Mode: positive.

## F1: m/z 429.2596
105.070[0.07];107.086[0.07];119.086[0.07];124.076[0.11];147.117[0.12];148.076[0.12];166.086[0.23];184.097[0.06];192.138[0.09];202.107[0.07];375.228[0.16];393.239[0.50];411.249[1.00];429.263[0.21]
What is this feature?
Likely formula C21H36N2O7 ([M+H]+, ion C21H37N2O7+). Estimated probability 0.98. Retention 248 s.
Assigned peaks: 429.263 C21H37N2O7+ (precursor); 411.249 C21H35N2O6+ (loss of H2O); 393.239 C21H33N2O5+ (loss of 2 H2O); 375.228 C21H31N2O4+ (loss of 3 H2O); 202.107 C9H16NO4+; 192.138 C12H18NO+; 184.097 C9H14NO3+; 166.086 C9H12NO2+; 148.076 C9H10NO+; 147.117 C11H15+; 124.076 C7H10NO+; 119.086 C9H11+; 107.086 C8H11+; 105.070 C8H9+

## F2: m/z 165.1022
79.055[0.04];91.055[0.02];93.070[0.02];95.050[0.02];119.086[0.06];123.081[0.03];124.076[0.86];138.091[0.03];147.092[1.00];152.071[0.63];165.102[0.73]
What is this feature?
Composition C9H13N2O+; not identified further. Class: Pyridines and derivatives. Estimated probability 1.00. Retention 248 s.
Assigned peaks: 165.102 C9H13N2O+ (precursor); 147.092 C9H11N2+ (loss of H2O); 124.076 C7H10NO+ (loss of C2H3N)

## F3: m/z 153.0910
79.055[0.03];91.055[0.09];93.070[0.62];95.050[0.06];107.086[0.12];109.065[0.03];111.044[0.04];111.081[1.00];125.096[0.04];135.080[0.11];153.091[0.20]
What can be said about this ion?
Composition C9H13O2+; not identified further. Estimated probability 1.00. Retention 249 s.
Assigned peaks: 153.091 C9H13O2+ (precursor); 135.080 C9H11O+ (loss of H2O); 125.096 C8H13O+ (loss of CO); 111.081 C7H11O+ (loss of C2H2O); 107.086 C8H11+ (loss of CH2O2); 95.050 C6H7O+ (loss of C3H6O); 93.070 C7H9+ (loss of C2H4O2); 91.055 C7H7+ (loss of C2H6O2)

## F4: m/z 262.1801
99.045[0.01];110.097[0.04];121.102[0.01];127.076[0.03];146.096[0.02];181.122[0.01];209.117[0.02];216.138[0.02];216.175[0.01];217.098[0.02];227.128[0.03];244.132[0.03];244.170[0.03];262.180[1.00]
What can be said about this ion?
Composition C16H24NO2+; not identified further. Estimated probability 1.00. Retention 252 s.
Assigned peaks: 262.180 C16H24NO2+ (precursor); 244.170 C16H22NO+ (loss of H2O); 216.175 C15H22N+ (loss of CH2O2); 181.122 C11H17O2+ (loss of C5H7N); 146.096 C10H12N+; 127.076 C7H11O2+; 110.097 C7H12N+; 99.045 C5H7O2+

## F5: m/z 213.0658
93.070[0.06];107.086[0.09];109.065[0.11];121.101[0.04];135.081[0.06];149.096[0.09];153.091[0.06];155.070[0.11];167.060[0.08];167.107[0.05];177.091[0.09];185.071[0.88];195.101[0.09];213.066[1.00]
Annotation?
Likely formula C12H8N2O2 ([M+H]+, ion C12H9N2O2+). Estimated probability 0.98. Retention 252 s.
Possible structures for C12H8N2O2 [M+H]+ (probability): 9H-pyrido[3,4-b]indole-3-carboxylic acid, O=C(O)c1cc2c(cn1)[nH]c1ccccc12 (0.22); other (0.78)
Assigned peaks: 213.066 C12H9N2O2+ (precursor); 185.071 C11H9N2O+ (loss of CO); 167.060 C11H7N2+ (loss of CH2O2)

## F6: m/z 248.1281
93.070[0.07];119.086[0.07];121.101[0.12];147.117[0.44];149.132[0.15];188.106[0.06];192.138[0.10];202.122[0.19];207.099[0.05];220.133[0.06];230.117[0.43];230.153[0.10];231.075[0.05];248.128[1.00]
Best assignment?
Composition C14H18NO3+; not identified further. Estimated probability 1.00. Retention 253 s.
Assigned peaks: 248.128 C14H18NO3+ (precursor); 230.117 C14H16NO2+ (loss of H2O); 220.133 C13H18NO2+ (loss of CO); 202.122 C13H16NO+ (loss of CH2O2); 192.138 C12H18NO+ (loss of C2O2); 149.132 C11H17+ (loss of C3HNO3); 147.117 C11H15+; 119.086 C9H11+; 93.070 C7H9+

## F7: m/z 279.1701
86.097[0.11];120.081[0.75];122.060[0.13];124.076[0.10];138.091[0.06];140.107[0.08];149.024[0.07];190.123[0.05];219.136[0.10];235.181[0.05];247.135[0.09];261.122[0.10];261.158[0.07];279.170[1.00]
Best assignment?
Likely formula C15H22N2O3 ([M+H]+, ion C15H23N2O3+). Estimated probability 0.82. Retention 253 s.
Assigned peaks: 279.170 C15H23N2O3+ (precursor); 235.181 C14H23N2O+ (loss of CO2); 190.123 C12H16NO+ (loss of C3H7NO2); 149.024 C8H5O3+; 140.107 C8H14NO+; 138.091 C8H12NO+; 124.076 C7H10NO+; 122.060 C7H8NO+; 120.081 C8H10N+; 86.097 C5H12N+

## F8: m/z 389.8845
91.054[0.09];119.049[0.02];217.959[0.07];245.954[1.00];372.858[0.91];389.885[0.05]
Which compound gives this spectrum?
Not annotated. Retention 254 s.

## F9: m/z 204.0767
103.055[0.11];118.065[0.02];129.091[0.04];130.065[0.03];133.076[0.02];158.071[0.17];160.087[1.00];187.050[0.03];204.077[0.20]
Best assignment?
Likely formula C10H9N3O2 ([M+H]+, ion C10H10N3O2+). Estimated probability 0.89. Retention 254 s.
Assigned peaks: 204.077 C10H10N3O2+ (precursor); 160.087 C9H10N3+ (loss of CO2); 158.071 C9H8N3+ (loss of CH2O2); 103.055 C8H7+

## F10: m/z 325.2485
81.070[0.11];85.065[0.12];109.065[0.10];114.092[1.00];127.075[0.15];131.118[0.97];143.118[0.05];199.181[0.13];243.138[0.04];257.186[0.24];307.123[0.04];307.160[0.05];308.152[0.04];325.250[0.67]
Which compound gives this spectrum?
Composition C18H33N2O3+; not identified further. Estimated probability 1.00. Retention 255 s.
Assigned peaks: 325.250 C18H33N2O3+ (precursor); 257.186 C13H25N2O3+ (loss of C5H8); 199.181 C11H23N2O+; 143.118 C7H15N2O+; 131.118 C6H15N2O+; 127.075 C7H11O2+; 114.092 C6H12NO+; 109.065 C7H9O+; 85.065 C5H9O+; 81.070 C6H9+

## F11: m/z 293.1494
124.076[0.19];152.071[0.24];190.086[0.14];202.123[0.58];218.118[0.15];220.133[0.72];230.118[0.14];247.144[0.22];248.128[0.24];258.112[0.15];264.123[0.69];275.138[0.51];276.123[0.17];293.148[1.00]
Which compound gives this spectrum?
No annotation. Retention 256 s.

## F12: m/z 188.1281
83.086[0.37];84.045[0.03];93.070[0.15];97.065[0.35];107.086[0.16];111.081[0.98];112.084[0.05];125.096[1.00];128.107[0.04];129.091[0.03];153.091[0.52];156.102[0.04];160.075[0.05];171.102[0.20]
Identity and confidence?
Composition C9H18NO3+; not identified further. Estimated probability 1.00. Retention 257 s.
Assigned peaks: 171.102 C9H15O3+ (loss of NH3); 156.102 C8H14NO2+ (loss of CH4O); 153.091 C9H13O2+ (loss of H2O + NH3); 125.096 C8H13O+ (loss of CH5NO2); 111.081 C7H11O+ (loss of C2H7NO2); 107.086 C8H11+ (loss of CH7NO3); 97.065 C6H9O+ (loss of C3H9NO2); 93.070 C7H9+ (loss of C2H9NO3); 83.086 C6H11+

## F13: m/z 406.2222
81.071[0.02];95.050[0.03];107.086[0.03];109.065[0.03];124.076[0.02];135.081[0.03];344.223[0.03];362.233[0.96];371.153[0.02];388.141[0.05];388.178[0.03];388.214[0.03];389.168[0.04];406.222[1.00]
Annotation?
Tentative composition C22H32NO6+. Estimated probability 0.72. Retention 257 s.
Assigned peaks: 406.222 C22H32NO6+ (precursor); 362.233 C21H32NO4+ (loss of CO2)

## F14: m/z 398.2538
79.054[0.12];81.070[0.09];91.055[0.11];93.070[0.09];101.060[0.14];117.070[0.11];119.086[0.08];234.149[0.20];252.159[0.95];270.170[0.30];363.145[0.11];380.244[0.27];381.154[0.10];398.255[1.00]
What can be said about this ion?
Tentative composition C21H36NO6+. Estimated probability 0.79. Retention 257 s.
Assigned peaks: 398.255 C21H36NO6+ (precursor); 380.244 C21H34NO5+ (loss of H2O); 270.170 C14H24NO4+; 252.159 C14H22NO3+; 234.149 C14H20NO2+; 119.086 C9H11+; 117.070 C9H9+; 101.060 C5H9O2+; 93.070 C7H9+; 91.055 C7H7+; 81.070 C6H9+; 79.054 C6H7+

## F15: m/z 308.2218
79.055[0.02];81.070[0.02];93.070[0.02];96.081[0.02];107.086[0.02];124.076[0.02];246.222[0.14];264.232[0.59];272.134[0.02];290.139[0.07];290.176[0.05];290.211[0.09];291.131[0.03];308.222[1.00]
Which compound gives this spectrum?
Tentative composition C18H30NO3+. Estimated probability 0.59. Retention 259 s.
Assigned peaks: 308.222 C18H30NO3+ (precursor); 290.211 C18H28NO2+ (loss of H2O); 264.232 C17H30NO+ (loss of CO2); 246.222 C17H28N+ (loss of CH2O3)

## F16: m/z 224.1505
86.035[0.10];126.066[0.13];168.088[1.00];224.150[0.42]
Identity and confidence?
Composition C10H18N5O+; not identified further. Estimated probability 1.00. Retention 262 s.
Assigned peaks: 224.150 C10H18N5O+ (precursor); 168.088 C6H10N5O+ (loss of C4H8); 126.066 C5H8N3O+ (loss of C5H10N2)

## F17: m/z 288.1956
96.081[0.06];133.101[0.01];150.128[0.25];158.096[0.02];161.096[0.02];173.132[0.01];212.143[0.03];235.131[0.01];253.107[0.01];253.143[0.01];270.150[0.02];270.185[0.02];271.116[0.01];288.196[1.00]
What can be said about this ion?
Composition C18H26NO2+; not identified further. Estimated probability 0.98. Retention 263 s.
Assigned peaks: 288.196 C18H26NO2+ (precursor); 212.143 C15H18N+ (loss of C3H8O2); 173.132 C13H17+; 161.096 C11H13O+; 158.096 C11H12N+; 150.128 C10H16N+; 96.081 C6H10N+

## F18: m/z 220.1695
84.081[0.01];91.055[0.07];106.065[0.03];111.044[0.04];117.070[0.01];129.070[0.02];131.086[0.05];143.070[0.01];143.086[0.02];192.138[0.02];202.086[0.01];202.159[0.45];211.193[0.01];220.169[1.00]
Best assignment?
Likely formula C14H21NO ([M+H]+, ion C14H22NO+). Estimated probability 0.97. Retention 264 s.
Assigned peaks: 220.169 C14H22NO+ (precursor); 202.159 C14H20N+ (loss of H2O); 143.086 C11H11+ (loss of C3H11NO); 131.086 C10H11+ (loss of C4H11NO); 106.065 C7H8N+; 91.055 C7H7+

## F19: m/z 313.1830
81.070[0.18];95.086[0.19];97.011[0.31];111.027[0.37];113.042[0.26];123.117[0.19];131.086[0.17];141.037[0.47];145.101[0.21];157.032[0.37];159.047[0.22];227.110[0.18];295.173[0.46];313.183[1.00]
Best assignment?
Tentative composition C17H29O3S+. Estimated probability 0.85. Retention 268 s.
Assigned peaks: 313.183 C17H29O3S+ (precursor); 295.173 C17H27O2S+ (loss of H2O); 227.110 C12H19O2S+ (loss of C5H10O); 159.047 C7H11O2S+; 157.032 C7H9O2S+; 145.101 C11H13+; 141.037 C7H9OS+; 131.086 C10H11+; 123.117 C9H15+; 113.042 C6H9S+; 111.027 C6H7S+; 97.011 C5H5S+; 95.086 C7H11+; 81.070 C6H9+

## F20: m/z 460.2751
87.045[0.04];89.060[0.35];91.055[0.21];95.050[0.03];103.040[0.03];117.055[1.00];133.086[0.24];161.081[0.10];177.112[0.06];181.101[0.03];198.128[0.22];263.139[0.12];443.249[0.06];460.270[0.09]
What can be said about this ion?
Composition C19H42NO11+; not identified further. Estimated probability 1.00. Retention 273 s.
Assigned peaks: 443.249 C19H39O11+ (loss of NH3); 198.128 C14H16N+; 177.112 C8H17O4+; 161.081 C7H13O4+; 117.055 C5H9O3+; 91.055 C7H7+; 89.060 C4H9O2+

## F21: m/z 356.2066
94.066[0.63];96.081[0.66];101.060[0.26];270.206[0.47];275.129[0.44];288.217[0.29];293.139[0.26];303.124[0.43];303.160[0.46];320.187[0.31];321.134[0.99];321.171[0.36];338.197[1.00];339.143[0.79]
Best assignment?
Composition C18H30NO6+; not identified further. Estimated probability 0.99. Retention 273 s.
Assigned peaks: 338.197 C18H28NO5+ (loss of H2O); 321.171 C18H25O5+ (loss of H2O + NH3); 303.160 C18H23O4+ (loss of 2 H2O + NH3); 293.139 C16H21O5+ (loss of C2H9NO); 275.129 C16H19O4+ (loss of C2H11NO2); 270.206 C15H28NO3+ (loss of C3H2O3); 101.060 C5H9O2+; 96.081 C6H10N+; 94.066 C6H8N+

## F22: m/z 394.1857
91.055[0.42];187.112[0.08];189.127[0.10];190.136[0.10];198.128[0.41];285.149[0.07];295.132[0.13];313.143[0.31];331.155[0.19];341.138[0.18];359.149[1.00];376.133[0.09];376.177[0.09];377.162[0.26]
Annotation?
No annotation. Retention 276 s.

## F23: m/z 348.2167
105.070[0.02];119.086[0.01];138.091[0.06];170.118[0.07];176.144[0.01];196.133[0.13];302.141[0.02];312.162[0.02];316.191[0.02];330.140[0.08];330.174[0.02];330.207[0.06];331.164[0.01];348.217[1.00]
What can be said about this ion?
Composition C20H30NO4+; not identified further. Estimated probability 0.99. Retention 276 s.
Assigned peaks: 348.217 C20H30NO4+ (precursor); 330.207 C20H28NO3+ (loss of H2O); 316.191 C19H26NO3+ (loss of CH4O); 196.133 C11H18NO2+; 176.144 C12H18N+; 170.118 C9H16NO2+; 138.091 C8H12NO+; 119.086 C9H11+; 105.070 C8H9+

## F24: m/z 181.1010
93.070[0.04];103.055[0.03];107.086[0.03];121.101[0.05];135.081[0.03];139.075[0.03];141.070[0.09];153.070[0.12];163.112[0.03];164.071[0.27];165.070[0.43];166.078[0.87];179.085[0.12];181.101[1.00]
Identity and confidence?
Composition C14H13+; not identified further. Estimated probability 1.00. Retention 276 s.
Assigned peaks: 181.101 C14H13+ (precursor); 166.078 C13H10+•; 165.070 C13H9+ (loss of CH4); 153.070 C12H9+ (loss of C2H4); 141.070 C11H9+ (loss of C3H4); 93.070 C7H9+ (loss of C7H4)

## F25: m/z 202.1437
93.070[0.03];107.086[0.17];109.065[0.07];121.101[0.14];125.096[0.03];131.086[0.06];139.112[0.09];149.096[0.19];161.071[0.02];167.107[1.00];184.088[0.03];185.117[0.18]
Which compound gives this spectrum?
Level 3: related to the [M+NH4]+ ion of gamma-Octanolactone, CCCCC1CCC(=O)O1, with +C2H2O (+42.0106 Da). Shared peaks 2, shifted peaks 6. Formula C10H16O3, [M+NH4]+. The link is tentative. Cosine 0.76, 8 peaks. Retention 280 s.
Assigned peaks: 185.117 C10H17O3+ (loss of NH3); 167.107 C10H15O2+ (loss of H2O + NH3); 149.096 C10H13O+ (loss of 2 H2O + NH3); 139.112 C9H15O+ (loss of CH5NO2); 125.096 C8H13O+ (loss of C2H7NO2); 109.065 C7H9O+ (loss of C3H11NO2); 107.086 C8H11+ (loss of C2H9NO3)

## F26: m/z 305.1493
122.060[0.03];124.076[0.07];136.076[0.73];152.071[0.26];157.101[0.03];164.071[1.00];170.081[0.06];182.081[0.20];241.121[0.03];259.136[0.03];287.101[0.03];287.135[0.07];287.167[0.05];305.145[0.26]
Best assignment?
Composition C16H21N2O4+; not identified further. Class: Pyridines and derivatives. Estimated probability 1.00. Retention 283 s.
Assigned peaks: 182.081 C9H12NO3+; 170.081 C8H12NO3+; 164.071 C9H10NO2+; 152.071 C8H10NO2+; 136.076 C8H10NO+; 124.076 C7H10NO+

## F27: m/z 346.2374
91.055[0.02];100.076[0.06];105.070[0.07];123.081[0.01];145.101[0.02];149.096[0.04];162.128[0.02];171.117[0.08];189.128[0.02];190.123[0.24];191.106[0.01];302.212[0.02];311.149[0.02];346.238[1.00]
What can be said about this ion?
Composition C21H32NO3+; not identified further. Estimated probability 0.99. Retention 287 s.
Assigned peaks: 346.238 C21H32NO3+ (precursor); 302.212 C19H28NO2+ (loss of C2H4O); 191.106 C12H15O2+; 190.123 C12H16NO+; 189.128 C13H17O+; 171.117 C13H15+; 162.128 C11H16N+; 149.096 C10H13O+; 145.101 C11H13+; 123.081 C8H11O+; 105.070 C8H9+; 100.076 C5H10NO+; 91.055 C7H7+

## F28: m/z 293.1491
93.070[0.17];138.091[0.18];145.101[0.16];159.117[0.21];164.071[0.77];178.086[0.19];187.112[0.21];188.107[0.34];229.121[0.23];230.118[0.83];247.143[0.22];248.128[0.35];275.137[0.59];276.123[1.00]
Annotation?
No annotation. Retention 292 s.

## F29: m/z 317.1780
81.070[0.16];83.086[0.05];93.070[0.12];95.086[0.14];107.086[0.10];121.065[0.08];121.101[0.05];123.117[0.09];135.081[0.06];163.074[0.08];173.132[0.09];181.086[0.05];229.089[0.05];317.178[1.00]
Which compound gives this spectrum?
Level 4: C16H28O4S | [M+H]+. Retention 293 s.
Assigned peaks: 317.178 C16H29O4S+ (precursor); 229.089 C11H17O3S+ (loss of C5H12O); 181.086 C10H13O3+; 173.132 C13H17+; 135.081 C9H11O+; 123.117 C9H15+; 121.065 C8H9O+; 107.086 C8H11+; 95.086 C7H11+; 93.070 C7H9+; 83.086 C6H11+; 81.070 C6H9+

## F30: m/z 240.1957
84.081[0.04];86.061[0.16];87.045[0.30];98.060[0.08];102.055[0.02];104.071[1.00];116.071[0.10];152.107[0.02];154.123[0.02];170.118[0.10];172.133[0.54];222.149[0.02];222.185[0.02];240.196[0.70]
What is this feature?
Likely formula C14H25NO2 ([M+H]+, ion C14H26NO2+). Estimated probability 0.93. Retention 295 s.
Possible structures for C14H25NO2 [M+H]+ (probability): CC(C)=CCN(CC=C(C)C)CCCC(=O)O (in silico) (0.11); other (0.89)
Assigned peaks: 240.196 C14H26NO2+ (precursor); 172.133 C9H18NO2+ (loss of C5H8); 170.118 C9H16NO2+ (loss of C5H10); 116.071 C5H10NO2+; 104.071 C4H10NO2+; 98.060 C5H8NO+; 87.045 C4H7O2+; 86.061 C4H8NO+

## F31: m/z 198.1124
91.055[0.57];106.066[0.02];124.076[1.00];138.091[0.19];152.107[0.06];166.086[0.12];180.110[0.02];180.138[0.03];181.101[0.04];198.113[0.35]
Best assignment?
Composition C10H16NO3+; not identified further. Estimated probability 1.00. Retention 300 s.
Assigned peaks: 198.113 C10H16NO3+ (precursor); 166.086 C9H12NO2+ (loss of CH4O); 152.107 C9H14NO+ (loss of CH2O2); 138.091 C8H12NO+ (loss of C2H4O2); 124.076 C7H10NO+ (loss of C3H6O2); 91.055 C7H7+

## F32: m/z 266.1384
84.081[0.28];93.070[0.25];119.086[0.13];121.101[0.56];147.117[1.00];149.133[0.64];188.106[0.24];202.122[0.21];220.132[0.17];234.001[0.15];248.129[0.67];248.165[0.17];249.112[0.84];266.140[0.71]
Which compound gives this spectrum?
Composition C14H20NO4+; not identified further. Estimated probability 0.99. Retention 301 s.
Assigned peaks: 266.140 C14H20NO4+ (precursor); 249.112 C14H17O4+ (loss of NH3); 248.129 C14H18NO3+ (loss of H2O); 149.133 C11H17+; 147.117 C11H15+; 119.086 C9H11+; 93.070 C7H9+; 84.081 C5H10N+

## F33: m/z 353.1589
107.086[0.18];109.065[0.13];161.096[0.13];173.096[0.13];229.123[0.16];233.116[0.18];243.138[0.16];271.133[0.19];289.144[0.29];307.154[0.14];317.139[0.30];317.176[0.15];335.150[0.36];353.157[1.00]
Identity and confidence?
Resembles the [M+H]+ spectrum of Verrucarol (CC1=CC2OC3CC(O)C(C)(C2(CO)CC1)C31CO1, m/z 267.1591); the precursor differs by +C3H2O3. (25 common, 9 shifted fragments) Likely C18H24O7, observed as [M+H]+. The formula is firmer than the structure. Retention 302 s.
Assigned peaks: 353.157 C18H25O7+ (precursor); 335.150 C18H23O6+ (loss of H2O); 317.139 C18H21O5+ (loss of 2 H2O); 289.144 C17H21O4+ (loss of CH2O2 + H2O); 271.133 C17H19O3+ (loss of CH6O4); 173.096 C12H13O+; 161.096 C11H13O+; 109.065 C7H9O+; 107.086 C8H11+

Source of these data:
Source given for the study: environmental samples
Acquired on: Q Exactive
Material: seawater extracted on PPL resin
Dose: 100 ng
Storage ph: 7
Time: 20 h
Setting: coastal seawater pier
Treatment: xenobiotic mix spike
Project: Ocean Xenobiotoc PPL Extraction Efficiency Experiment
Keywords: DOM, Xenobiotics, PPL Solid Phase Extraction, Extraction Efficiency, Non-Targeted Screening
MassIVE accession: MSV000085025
